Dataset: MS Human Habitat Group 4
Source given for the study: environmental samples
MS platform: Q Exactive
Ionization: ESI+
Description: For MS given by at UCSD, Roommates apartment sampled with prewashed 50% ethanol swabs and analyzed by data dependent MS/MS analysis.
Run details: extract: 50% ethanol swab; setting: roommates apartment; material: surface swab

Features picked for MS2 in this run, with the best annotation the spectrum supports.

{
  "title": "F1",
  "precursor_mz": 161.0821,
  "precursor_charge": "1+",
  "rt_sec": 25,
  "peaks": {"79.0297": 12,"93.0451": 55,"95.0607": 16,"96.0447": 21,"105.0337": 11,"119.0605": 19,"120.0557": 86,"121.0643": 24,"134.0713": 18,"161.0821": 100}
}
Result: Ion formula C8H9N4+; adduct and structure open.
Fragment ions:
m/z 161.0821 precursor
m/z 134.0713 C7H8N3+
m/z 121.0643 C6H7N3+•
m/z 120.0557 C6H6N3+
m/z 119.0605 C7H7N2+
m/z 95.0607 C5H7N2+
m/z 93.0451 C5H5N2+
m/z 79.0297 C4H3N2+

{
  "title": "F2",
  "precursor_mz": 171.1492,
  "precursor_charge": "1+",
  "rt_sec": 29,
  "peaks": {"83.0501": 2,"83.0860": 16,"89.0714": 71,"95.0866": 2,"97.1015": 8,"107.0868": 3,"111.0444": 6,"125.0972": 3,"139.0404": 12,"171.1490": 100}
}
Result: C9H19N2O+; most likely C9H18N2O as [M+H]+. No structure assigned.
Structure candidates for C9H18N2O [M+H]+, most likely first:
3-Cyclohexyl-1,1-dimethylurea, CN(C)C(=O)NC1CCCCC1 (0.25)
1-Cyclohexyl-3-ethylurea, CCNC(=O)NC1CCCCC1 (0.05)
something else (0.70)
Fragment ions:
m/z 171.1490 precursor
m/z 97.1015 C7H13+
m/z 89.0714 C3H9N2O+
m/z 83.0860 C6H11+

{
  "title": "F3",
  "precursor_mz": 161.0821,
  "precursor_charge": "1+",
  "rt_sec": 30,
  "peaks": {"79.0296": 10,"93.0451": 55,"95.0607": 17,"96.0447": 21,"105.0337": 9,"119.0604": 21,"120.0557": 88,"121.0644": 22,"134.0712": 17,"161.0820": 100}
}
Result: Ion formula C8H9N4+; adduct and structure open.
Fragment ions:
m/z 161.0820 precursor
m/z 134.0712 C7H8N3+
m/z 120.0557 C6H6N3+
m/z 119.0604 C7H7N2+
m/z 95.0607 C5H7N2+
m/z 93.0451 C5H5N2+
m/z 79.0296 C4H3N2+

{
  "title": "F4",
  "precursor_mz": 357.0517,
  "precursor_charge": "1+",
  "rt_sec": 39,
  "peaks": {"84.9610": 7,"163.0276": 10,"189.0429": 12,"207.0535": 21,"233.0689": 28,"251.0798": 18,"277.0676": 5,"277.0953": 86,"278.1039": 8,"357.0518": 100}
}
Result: Unknown.

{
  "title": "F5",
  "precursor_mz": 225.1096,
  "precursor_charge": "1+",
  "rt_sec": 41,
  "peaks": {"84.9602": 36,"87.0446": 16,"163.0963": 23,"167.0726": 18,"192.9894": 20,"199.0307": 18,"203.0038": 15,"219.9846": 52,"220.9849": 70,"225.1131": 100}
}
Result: Not annotated.

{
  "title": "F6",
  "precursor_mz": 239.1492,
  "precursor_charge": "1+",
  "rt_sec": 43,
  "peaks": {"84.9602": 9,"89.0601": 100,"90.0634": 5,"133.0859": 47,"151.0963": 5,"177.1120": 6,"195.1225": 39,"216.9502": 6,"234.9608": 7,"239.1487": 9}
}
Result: Ion formula C10H23O6+; adduct and structure open. Class: Organooxygen compounds. Possibly formed in the source.
Fragment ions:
m/z 239.1487 precursor
m/z 195.1225 C8H19O5+
m/z 177.1120 C8H17O4+
m/z 151.0963 C6H15O4+
m/z 89.0601 C4H9O2+

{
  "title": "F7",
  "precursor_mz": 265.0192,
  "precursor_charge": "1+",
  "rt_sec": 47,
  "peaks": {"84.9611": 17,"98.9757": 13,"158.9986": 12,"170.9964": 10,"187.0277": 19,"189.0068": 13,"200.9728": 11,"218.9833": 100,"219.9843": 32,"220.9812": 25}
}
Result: No annotation.

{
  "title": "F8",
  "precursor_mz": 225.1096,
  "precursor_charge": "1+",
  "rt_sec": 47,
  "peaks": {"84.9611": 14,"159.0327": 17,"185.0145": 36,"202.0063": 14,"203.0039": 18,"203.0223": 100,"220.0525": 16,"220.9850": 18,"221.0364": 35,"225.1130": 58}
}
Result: No confident match or formula.

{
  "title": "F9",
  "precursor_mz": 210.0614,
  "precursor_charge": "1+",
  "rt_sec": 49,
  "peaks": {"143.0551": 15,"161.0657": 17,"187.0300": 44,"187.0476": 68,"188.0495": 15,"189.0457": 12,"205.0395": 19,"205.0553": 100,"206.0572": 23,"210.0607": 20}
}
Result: Unknown.

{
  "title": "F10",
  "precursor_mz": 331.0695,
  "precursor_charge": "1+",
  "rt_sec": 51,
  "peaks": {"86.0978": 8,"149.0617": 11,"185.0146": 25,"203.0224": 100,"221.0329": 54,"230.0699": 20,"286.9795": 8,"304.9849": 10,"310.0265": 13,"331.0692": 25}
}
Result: No annotation.

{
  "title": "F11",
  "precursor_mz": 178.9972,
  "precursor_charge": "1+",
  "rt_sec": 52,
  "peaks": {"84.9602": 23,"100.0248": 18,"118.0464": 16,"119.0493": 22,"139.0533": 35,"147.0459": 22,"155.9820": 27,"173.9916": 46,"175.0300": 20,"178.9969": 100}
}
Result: Unassigned.

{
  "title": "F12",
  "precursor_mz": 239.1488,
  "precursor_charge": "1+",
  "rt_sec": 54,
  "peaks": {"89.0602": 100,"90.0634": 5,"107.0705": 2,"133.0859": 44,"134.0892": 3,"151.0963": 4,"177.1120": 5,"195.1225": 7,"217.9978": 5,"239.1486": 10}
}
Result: Ion formula C10H23O6+; adduct and structure open. Class: Organooxygen compounds. Possibly formed in the source.
Fragment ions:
m/z 239.1486 precursor
m/z 195.1225 C8H19O5+
m/z 177.1120 C8H17O4+
m/z 89.0602 C4H9O2+

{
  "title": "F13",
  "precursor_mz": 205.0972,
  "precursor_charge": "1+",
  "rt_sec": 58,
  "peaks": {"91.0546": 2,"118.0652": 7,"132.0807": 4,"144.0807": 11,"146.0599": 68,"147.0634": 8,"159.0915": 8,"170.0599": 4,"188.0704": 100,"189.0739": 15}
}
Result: Tryptophan, C11H12N2O2, [M+H]+, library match (level 2). SMILES [nH]1cc(CC(N)C(=O)O)c2ccccc12 Ambiguous: O=C(O)CNCc1c[nH]c2ccccc12 fits too. Class: Organoheterocyclic compounds > Indoles and derivatives.
Fragment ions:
m/z 188.0704 C11H10NO2+
m/z 170.0599 C11H8NO+
m/z 159.0915 C10H11N2+
m/z 146.0599 C9H8NO+
m/z 144.0807 C10H10N+
m/z 132.0807 C9H10N+
m/z 118.0652 C8H8N+

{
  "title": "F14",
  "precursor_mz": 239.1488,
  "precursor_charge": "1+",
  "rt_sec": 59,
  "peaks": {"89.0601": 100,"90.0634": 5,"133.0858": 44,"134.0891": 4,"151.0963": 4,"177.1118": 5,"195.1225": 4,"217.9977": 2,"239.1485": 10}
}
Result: Ion formula C10H23O6+; adduct and structure open. Class: Organooxygen compounds. Possibly formed in the source.
Fragment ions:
m/z 239.1485 precursor
m/z 177.1118 C8H17O4+
m/z 89.0601 C4H9O2+

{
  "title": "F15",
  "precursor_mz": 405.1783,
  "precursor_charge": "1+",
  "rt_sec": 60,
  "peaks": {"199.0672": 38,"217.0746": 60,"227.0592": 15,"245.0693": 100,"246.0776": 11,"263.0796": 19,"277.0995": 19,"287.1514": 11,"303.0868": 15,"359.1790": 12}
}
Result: Unassigned.

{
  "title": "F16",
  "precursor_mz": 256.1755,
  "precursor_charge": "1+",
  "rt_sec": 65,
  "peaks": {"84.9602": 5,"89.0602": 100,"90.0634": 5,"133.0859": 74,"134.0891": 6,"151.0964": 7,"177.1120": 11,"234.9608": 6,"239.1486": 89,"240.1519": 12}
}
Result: C10H22O6, seen as [M+NH4]+; assigned to pentaethylene glycol, OCCOCCOCCOCCOCCO. Class: Organooxygen compounds.
Structure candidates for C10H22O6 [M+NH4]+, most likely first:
pentaethylene glycol, OCCOCCOCCOCCOCCO (0.90)
something else (0.10)
Fragment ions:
m/z 239.1486 C10H23O6+
m/z 177.1120 C8H17O4+ (*CCOCCOCCOCCO)
m/z 151.0964 C6H15O4+ (*OCCOCCOCCO)
m/z 89.0602 C4H9O2+ (*CCOCCO)

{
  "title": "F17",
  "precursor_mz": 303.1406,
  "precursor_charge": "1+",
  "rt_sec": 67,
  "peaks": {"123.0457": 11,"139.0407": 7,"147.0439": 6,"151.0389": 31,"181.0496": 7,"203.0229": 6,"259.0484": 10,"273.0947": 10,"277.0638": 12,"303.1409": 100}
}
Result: Unknown.

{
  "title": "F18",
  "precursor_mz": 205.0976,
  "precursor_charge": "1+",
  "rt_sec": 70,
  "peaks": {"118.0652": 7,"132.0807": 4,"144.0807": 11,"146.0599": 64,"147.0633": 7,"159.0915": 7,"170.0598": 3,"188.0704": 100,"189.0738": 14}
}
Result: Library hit: Tryptophan; C11H12N2O2; [M+H]+; NC(Cc1c[nH]c2ccccc12)C(=O)O. Ambiguous: O=C(O)CNCc1c[nH]c2ccccc12 fits too. (Indoles and derivatives).
Fragment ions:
m/z 188.0704 C11H10NO2+
m/z 170.0598 C11H8NO+
m/z 159.0915 C10H11N2+
m/z 146.0599 C9H8NO+
m/z 144.0807 C10H10N+
m/z 132.0807 C9H10N+
m/z 118.0652 C8H8N+

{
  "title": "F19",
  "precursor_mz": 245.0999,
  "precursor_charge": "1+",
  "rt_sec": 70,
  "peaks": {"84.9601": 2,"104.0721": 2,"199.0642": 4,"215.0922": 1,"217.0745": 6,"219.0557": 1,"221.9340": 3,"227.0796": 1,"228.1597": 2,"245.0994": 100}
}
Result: No annotation.

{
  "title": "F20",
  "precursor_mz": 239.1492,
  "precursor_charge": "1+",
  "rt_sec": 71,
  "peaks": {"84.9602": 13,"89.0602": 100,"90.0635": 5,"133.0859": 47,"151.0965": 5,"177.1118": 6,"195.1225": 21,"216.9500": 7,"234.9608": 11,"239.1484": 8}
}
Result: Ion formula C10H23O6+; adduct and structure open. Class: Organooxygen compounds. Possibly formed in the source.
Fragment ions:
m/z 239.1484 precursor
m/z 195.1225 C8H19O5+
m/z 177.1118 C8H17O4+
m/z 151.0965 C6H15O4+
m/z 89.0602 C4H9O2+

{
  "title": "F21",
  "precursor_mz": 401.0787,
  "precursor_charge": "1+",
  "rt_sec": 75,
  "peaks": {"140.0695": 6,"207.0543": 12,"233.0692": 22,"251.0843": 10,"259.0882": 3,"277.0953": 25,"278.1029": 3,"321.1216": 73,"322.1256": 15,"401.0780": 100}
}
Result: Not annotated.

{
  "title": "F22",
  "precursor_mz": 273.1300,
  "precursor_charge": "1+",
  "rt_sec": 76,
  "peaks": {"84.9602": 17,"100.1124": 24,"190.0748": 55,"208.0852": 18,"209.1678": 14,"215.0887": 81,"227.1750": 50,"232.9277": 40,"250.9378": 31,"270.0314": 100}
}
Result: Not annotated.

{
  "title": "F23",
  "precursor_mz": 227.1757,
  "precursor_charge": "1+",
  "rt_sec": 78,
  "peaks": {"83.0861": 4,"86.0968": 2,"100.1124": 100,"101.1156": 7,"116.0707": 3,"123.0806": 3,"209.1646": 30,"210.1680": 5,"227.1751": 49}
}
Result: Ion formula C12H23N2O2+; adduct and structure open.
Fragment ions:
m/z 227.1751 precursor
m/z 209.1646 C12H21N2O+
m/z 100.1124 C6H14N+
m/z 83.0861 C6H11+

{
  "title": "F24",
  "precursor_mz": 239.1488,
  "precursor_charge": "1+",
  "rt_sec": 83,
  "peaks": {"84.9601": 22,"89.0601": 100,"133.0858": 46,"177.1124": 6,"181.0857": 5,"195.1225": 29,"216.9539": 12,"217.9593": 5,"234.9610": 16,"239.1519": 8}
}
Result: Ion formula C10H23O6+; adduct and structure open. Class: Organooxygen compounds. Possibly formed in the source.
Fragment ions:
m/z 195.1225 C8H19O5+
m/z 177.1124 C8H17O4+
m/z 89.0601 C4H9O2+

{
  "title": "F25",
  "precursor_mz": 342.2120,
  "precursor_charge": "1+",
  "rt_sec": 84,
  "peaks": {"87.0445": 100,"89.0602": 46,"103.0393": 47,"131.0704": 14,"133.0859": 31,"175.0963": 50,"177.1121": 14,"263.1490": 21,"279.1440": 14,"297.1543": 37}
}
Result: C14H32NO8+; most likely C14H28O8 as [M+NH4]+. No structure assigned.
Fragment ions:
m/z 297.1543 C12H25O8+
m/z 279.1440 C12H23O7+
m/z 263.1490 C12H23O6+
m/z 177.1121 C8H17O4+
m/z 175.0963 C8H15O4+
m/z 131.0704 C6H11O3+
m/z 103.0393 C4H7O3+
m/z 89.0602 C4H9O2+
m/z 87.0445 C4H7O2+

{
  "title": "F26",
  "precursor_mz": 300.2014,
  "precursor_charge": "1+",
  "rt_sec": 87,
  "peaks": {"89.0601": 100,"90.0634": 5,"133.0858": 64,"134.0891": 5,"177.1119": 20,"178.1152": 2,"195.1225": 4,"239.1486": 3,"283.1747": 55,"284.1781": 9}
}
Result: C12H26O7, seen as [M+NH4]+; assigned to Hexaethylene glycol, OCCOCCOCCOCCOCCOCCO. Class: Organooxygen compounds.
Structure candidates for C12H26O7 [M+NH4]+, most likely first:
Hexaethylene glycol, OCCOCCOCCOCCOCCOCCO (0.94)
something else (0.06)
Fragment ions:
m/z 283.1747 C12H27O7+
m/z 89.0601 C4H9O2+ (*CCOCCO)

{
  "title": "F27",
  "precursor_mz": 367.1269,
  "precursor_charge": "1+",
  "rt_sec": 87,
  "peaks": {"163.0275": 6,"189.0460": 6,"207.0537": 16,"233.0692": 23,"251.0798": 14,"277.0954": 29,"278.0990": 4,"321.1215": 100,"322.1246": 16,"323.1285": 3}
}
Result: No annotation.

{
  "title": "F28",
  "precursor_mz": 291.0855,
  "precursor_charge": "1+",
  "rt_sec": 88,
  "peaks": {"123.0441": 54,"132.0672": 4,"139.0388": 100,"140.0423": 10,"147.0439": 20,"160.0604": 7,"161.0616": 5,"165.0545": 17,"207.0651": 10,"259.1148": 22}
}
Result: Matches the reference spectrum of epicatechin. Formula C15H14O6, ion [M+H]+, structure Oc1cc(O)c2c(c1)OC(c1ccc(O)c(O)c1)C(O)C2. Ambiguous: 3`,4,4`,5,7-Pentahydroxyflavan (Oc1cc(O)c2c(c1)OC(c1ccc(O)c(O)c1)CC2O) fits too. (Phenylpropanoids and polyketides > Flavonoids).
Fragment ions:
m/z 207.0651 C11H11O4+
m/z 165.0545 C9H9O3+
m/z 147.0439 C9H7O2+
m/z 139.0388 C7H7O3+
m/z 123.0441 C7H7O2+

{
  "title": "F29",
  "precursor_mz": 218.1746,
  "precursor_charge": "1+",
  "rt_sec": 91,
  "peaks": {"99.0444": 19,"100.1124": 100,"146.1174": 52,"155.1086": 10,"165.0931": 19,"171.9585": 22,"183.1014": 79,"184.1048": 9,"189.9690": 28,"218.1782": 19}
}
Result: C11H24NO3+; most likely C11H23NO3 as [M+H]+. No structure assigned. Class: Carboxylic acids and derivatives.
Fragment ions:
m/z 146.1174 C7H16NO2+
m/z 100.1124 C6H14N+
m/z 99.0444 C5H7O2+

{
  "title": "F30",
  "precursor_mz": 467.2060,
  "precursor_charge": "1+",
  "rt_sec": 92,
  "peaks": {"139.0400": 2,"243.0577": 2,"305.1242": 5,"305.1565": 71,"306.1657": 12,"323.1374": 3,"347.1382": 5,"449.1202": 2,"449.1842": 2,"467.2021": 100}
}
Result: Unknown.

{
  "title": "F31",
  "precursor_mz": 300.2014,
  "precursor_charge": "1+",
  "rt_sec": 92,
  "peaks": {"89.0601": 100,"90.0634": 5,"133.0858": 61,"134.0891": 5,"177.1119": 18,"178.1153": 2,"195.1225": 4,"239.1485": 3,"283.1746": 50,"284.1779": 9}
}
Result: C12H26O7, seen as [M+NH4]+; assigned to Hexaethylene glycol, OCCOCCOCCOCCOCCOCCO. Class: Organooxygen compounds.
Structure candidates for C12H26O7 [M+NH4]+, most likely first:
Hexaethylene glycol, OCCOCCOCCOCCOCCOCCO (0.94)
something else (0.06)
Fragment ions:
m/z 283.1746 C12H27O7+
m/z 89.0601 C4H9O2+ (*CCOCCO)

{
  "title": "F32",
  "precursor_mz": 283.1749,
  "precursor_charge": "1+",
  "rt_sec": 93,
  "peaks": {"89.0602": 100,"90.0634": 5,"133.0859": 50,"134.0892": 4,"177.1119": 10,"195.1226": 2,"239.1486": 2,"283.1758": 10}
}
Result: Hexaethylene glycol, C12H26O7, [M+H]+, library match (level 2). SMILES OCCOCCOCCOCCOCCOCCO. (Organic oxygen compounds > Organooxygen compounds) Co-elutes with F31, which gives this ion as a fragment: possibly formed in the source.
Fragment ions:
m/z 283.1758 precursor
m/z 239.1486 C10H23O6+
m/z 195.1226 C8H19O5+ (*OCCOCCOCCOCCO)
m/z 177.1119 C8H17O4+ (*CCOCCOCCOCCO)
m/z 89.0602 C4H9O2+ (*CCOCCO)

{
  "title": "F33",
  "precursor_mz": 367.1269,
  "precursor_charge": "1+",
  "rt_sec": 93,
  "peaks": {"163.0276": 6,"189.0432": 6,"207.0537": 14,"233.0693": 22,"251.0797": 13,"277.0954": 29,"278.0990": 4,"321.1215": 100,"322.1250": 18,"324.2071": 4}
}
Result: Unknown.

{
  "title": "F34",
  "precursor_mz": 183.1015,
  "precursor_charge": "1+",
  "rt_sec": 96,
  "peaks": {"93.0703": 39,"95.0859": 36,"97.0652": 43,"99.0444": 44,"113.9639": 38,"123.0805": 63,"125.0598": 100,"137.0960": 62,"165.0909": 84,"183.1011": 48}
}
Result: Ion formula C10H15O3+; adduct and structure open.
Fragment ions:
m/z 183.1011 precursor
m/z 165.0909 C10H13O2+
m/z 137.0960 C9H13O+
m/z 125.0598 C7H9O2+
m/z 123.0805 C8H11O+
m/z 99.0444 C5H7O2+
m/z 97.0652 C6H9O+
m/z 95.0859 C7H11+
m/z 93.0703 C7H9+

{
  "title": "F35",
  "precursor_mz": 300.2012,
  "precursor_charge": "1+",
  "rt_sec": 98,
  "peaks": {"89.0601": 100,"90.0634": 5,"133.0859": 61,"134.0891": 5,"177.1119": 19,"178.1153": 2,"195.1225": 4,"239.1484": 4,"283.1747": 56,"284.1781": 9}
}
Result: C12H26O7, seen as [M+NH4]+; assigned to Hexaethylene glycol, OCCOCCOCCOCCOCCOCCO. Class: Organooxygen compounds.
Structure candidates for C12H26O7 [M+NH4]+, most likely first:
Hexaethylene glycol, OCCOCCOCCOCCOCCOCCO (0.94)
something else (0.06)
Fragment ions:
m/z 283.1747 C12H27O7+
m/z 89.0601 C4H9O2+ (*CCOCCO)

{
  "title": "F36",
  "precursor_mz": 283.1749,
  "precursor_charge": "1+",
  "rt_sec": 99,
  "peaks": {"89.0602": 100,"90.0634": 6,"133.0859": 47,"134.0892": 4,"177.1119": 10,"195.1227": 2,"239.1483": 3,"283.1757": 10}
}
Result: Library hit: Hexaethylene glycol; C12H26O7; [M+H]+; OCCOCCOCCOCCOCCOCCO. Belongs to Organic oxygen compounds / Organooxygen compounds. May be an in-source fragment of F35.
Fragment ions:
m/z 283.1757 precursor
m/z 239.1483 C10H23O6+
m/z 195.1227 C8H19O5+ (*OCCOCCOCCOCCO)
m/z 177.1119 C8H17O4+ (*CCOCCOCCOCCO)
m/z 89.0602 C4H9O2+ (*CCOCCO)

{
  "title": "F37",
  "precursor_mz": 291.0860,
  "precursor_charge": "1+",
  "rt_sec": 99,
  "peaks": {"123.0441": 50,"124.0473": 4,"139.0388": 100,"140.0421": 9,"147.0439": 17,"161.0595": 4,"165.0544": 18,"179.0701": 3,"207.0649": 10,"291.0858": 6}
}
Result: Neutral formula C15H14O6 ([M+H]+); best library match epicatechin, SMILES Oc1cc(O)c2c(c1)OC(c1ccc(O)c(O)c1)C(O)C2. Ambiguous: 3`,4,4`,5,7-Pentahydroxyflavan (Oc1cc(O)c2c(c1)OC(c1ccc(O)c(O)c1)CC2O) fits too. Class: Flavonoids.
Fragment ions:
m/z 291.0858 precursor
m/z 207.0649 C11H11O4+
m/z 179.0701 C10H11O3+
m/z 165.0544 C9H9O3+
m/z 161.0595 C10H9O2+
m/z 147.0439 C9H7O2+
m/z 139.0388 C7H7O3+
m/z 123.0441 C7H7O2+

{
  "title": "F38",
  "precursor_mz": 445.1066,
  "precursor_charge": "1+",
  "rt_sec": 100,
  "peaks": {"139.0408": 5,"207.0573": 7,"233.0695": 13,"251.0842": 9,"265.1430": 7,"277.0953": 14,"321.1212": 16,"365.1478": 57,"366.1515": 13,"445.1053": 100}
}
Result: Unknown.
